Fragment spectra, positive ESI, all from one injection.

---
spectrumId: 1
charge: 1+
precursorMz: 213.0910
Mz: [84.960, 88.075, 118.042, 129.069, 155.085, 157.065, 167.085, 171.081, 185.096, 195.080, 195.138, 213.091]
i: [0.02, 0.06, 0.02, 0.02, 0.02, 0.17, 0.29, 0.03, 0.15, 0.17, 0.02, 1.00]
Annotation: Fragments: 195.080 C14H11O+, 167.085 C13H11+, 157.065 C11H9O+. Ion formula C14H13O2+; adduct and structure open. Confidence 1.00. Elutes at 3.9 min.

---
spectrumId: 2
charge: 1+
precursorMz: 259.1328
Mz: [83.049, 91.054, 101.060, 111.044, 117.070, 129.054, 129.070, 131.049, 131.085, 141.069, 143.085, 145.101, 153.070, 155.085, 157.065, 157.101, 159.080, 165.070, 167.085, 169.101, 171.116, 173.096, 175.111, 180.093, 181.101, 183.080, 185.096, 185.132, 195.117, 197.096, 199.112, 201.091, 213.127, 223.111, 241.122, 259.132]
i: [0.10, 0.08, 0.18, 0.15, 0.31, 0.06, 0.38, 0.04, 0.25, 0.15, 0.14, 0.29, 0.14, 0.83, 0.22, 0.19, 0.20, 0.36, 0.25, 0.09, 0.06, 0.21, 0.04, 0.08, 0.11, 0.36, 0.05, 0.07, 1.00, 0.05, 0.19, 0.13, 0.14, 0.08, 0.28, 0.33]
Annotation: Peaks explained: 195.117 C15H15+, 183.080 C13H11O+, 165.070 C13H9+, 155.085 C12H11+, 129.070 C10H9+, 117.070 C9H9+. Ion formula C16H19O3+; adduct and structure open. Confidence 1.00. Elutes at 4.0 min.

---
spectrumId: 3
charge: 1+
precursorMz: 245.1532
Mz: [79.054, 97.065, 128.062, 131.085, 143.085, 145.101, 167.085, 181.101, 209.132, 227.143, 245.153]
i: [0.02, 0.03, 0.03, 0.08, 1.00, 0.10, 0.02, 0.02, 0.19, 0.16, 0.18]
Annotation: Fragments: 227.143 C16H19O+, 209.132 C16H17+, 145.101 C11H13+, 143.085 C11H11+, 131.085 C10H11+. Ion formula C16H21O2+; adduct and structure open. Confidence 1.00. Elutes at 4.1 min.

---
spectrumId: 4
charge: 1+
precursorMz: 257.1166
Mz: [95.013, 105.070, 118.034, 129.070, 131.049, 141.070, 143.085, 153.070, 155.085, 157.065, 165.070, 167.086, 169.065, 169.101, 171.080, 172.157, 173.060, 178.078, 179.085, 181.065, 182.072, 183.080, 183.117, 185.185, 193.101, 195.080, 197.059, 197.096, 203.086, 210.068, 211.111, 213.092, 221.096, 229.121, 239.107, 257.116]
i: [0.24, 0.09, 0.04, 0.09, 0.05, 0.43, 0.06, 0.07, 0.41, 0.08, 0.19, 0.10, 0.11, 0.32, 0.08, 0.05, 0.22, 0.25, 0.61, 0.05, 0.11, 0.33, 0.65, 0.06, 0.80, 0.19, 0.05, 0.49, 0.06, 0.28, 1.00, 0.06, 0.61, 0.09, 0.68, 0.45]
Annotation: Ion formula C16H17O3+; adduct and structure open. Confidence 0.98. Elutes at 3.9 min.

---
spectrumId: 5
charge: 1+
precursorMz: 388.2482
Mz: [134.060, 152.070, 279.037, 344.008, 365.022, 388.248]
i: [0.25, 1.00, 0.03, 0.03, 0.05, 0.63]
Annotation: Ion formula C23H34NO4+; adduct and structure open. Confidence 0.98. Elutes at 3.9 min.

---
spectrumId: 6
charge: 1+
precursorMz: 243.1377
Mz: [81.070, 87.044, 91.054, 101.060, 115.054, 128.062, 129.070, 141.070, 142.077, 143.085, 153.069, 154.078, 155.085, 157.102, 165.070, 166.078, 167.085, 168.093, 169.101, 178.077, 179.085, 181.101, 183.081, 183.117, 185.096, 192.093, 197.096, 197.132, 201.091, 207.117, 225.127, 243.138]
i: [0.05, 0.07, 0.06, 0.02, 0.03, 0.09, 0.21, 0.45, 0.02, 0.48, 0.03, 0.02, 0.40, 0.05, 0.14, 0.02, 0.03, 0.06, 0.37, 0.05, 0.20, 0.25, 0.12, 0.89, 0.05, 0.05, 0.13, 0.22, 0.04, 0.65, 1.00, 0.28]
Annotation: Ion formula C16H19O2+; adduct and structure open. Confidence 1.00. Elutes at 4.1 min.

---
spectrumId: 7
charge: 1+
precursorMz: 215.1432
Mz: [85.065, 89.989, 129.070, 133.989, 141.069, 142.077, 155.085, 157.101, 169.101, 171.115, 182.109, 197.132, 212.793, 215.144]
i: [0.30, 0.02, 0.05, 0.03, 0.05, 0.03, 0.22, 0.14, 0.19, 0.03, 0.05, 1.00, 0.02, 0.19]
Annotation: Ion formula C15H19O+; adduct and structure open. Confidence 0.99. Elutes at 4.0 min.

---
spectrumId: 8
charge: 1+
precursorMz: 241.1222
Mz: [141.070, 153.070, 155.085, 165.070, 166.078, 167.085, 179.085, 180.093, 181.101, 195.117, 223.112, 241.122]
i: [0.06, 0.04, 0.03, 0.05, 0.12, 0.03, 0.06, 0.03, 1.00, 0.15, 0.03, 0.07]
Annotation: Main product ions: 195.117 C15H15+, 181.101 C14H13+, 179.085 C14H11+, 141.070 C11H9+. Ion formula C16H17O2+; adduct and structure open. Confidence 1.00. Elutes at 4.0 min.

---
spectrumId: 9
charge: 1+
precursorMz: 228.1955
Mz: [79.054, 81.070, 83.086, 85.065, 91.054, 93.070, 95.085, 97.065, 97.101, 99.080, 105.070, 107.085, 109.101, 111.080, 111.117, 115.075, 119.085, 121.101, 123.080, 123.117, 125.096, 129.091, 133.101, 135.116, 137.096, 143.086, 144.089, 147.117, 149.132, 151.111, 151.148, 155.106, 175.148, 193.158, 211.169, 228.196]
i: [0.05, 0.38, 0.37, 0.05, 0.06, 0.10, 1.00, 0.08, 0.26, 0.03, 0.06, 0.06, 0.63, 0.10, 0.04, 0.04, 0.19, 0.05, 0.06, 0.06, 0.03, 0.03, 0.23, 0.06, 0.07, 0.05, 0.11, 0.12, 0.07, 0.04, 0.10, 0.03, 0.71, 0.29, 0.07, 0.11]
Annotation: Ion formula C13H26NO2+; adduct and structure open. Likely class: Fatty Acyls. Confidence 1.00. Elutes at 4.1 min.

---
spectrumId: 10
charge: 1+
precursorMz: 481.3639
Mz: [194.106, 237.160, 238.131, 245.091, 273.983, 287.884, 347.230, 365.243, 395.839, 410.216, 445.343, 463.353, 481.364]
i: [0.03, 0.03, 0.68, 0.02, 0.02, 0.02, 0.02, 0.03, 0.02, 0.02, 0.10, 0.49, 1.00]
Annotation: Peaks explained: 463.353 C27H47N2O4+, 445.343 C27H45N2O3+, 237.160 C13H21N2O2+. Formula only (level 4): C27H48N2O5, [M+H]+. Elutes at 4.0 min.

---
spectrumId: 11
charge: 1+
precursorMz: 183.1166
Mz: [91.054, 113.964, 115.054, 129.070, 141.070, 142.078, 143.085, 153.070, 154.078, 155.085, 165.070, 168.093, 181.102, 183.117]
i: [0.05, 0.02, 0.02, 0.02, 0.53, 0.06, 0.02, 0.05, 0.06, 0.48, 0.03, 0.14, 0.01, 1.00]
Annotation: Main product ions: 155.085 C12H11+, 153.070 C12H9+, 141.070 C11H9+, 129.070 C10H9+, 91.054 C7H7+. Ion formula C14H15+; adduct and structure open. Confidence 1.00. Elutes at 4.0 min.

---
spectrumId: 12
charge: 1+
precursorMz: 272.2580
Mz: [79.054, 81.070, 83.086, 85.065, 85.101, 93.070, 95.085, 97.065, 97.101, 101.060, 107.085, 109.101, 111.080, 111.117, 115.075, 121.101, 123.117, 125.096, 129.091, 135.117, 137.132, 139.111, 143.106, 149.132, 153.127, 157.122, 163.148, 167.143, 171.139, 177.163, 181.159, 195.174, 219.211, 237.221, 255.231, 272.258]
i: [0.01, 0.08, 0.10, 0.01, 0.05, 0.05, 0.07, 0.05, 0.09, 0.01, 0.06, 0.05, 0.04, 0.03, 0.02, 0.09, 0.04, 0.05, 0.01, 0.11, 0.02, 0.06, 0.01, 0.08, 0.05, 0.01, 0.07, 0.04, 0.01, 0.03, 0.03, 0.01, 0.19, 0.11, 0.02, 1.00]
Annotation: Ion formula C16H34NO2+; adduct and structure open. Confidence 1.00. Elutes at 3.9 min.

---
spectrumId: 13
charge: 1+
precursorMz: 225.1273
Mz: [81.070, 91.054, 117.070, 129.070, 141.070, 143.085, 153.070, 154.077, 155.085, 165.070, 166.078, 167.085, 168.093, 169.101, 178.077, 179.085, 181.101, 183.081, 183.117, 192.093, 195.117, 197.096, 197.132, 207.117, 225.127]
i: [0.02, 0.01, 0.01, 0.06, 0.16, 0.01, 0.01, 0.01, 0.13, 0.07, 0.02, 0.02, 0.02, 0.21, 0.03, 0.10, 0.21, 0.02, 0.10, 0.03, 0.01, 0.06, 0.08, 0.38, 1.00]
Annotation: Ion formula C16H17O+; adduct and structure open. Confidence 0.99. Elutes at 4.0 min.

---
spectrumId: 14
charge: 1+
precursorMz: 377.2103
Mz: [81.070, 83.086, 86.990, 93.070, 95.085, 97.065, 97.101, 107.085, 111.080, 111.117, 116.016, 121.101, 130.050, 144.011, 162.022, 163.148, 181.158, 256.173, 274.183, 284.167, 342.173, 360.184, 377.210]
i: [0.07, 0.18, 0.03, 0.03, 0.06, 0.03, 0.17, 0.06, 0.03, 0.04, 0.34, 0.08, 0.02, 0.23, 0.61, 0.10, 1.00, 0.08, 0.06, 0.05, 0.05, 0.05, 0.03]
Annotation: C17H33N2O5S+; most likely C17H32N2O5S as [M+H]+. No structure assigned. Confidence 0.94. Elutes at 3.9 min.
Candidates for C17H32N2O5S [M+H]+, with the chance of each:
- 0.10 CCCCCCCCCC(O)CC(=O)NC(CS)C(=O)NCC(=O)O (in silico)
- 0.90 not listed

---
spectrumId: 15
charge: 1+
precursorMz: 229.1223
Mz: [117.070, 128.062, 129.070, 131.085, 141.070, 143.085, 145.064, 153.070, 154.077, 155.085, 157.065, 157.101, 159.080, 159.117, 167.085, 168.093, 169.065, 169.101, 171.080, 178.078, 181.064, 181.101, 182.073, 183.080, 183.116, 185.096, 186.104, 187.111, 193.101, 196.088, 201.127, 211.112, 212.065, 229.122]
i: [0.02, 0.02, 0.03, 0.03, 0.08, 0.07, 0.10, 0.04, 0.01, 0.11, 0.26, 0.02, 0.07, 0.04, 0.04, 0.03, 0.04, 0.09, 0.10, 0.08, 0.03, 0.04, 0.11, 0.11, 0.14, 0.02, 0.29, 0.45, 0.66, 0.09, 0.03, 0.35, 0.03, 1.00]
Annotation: C15H17O2+; most likely C15H16O2 as [M+H]+. No structure assigned. Confidence 0.87. Elutes at 3.9 min.

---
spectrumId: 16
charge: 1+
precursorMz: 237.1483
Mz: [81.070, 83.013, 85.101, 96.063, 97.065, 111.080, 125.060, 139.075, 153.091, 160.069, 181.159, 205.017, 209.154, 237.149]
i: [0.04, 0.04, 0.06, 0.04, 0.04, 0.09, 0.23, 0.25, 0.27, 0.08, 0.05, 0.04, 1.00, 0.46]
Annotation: Fragment formulas: 209.154 C13H21O2+, 153.091 C9H13O2+, 139.075 C8H11O2+, 125.060 C7H9O2+, 111.080 C7H11O+, 85.101 C6H13+. Ion formula C14H21O3+; adduct and structure open. Confidence 1.00. Elutes at 3.9 min.

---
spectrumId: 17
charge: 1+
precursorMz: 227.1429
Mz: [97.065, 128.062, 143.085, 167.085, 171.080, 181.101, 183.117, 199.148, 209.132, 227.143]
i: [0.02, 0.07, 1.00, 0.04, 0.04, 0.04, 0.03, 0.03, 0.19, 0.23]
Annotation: Ion formula C16H19O+; adduct and structure open. Confidence 1.00. Elutes at 4.1 min.

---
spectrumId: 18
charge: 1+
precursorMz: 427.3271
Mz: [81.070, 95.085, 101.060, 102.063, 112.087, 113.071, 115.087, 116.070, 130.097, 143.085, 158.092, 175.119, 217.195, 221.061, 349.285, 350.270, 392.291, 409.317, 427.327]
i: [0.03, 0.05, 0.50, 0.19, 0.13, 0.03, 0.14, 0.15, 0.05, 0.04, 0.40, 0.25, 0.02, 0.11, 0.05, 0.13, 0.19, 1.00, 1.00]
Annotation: Peaks explained: 409.317 C22H41N4O3+, 158.092 C6H12N3O2+, 101.060 C5H9O2+. C22H43N4O4+; most likely C22H42N4O4 as [M+H]+. No structure assigned. Confidence 0.80. Elutes at 3.9 min.

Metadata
Organism or sample type: Pseudomonas
Mass spectrometer: Q Exactive
Study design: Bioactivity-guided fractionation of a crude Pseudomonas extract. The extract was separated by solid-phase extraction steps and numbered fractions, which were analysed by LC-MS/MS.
Fraction: 12
Study: Fractions Pseudomonas
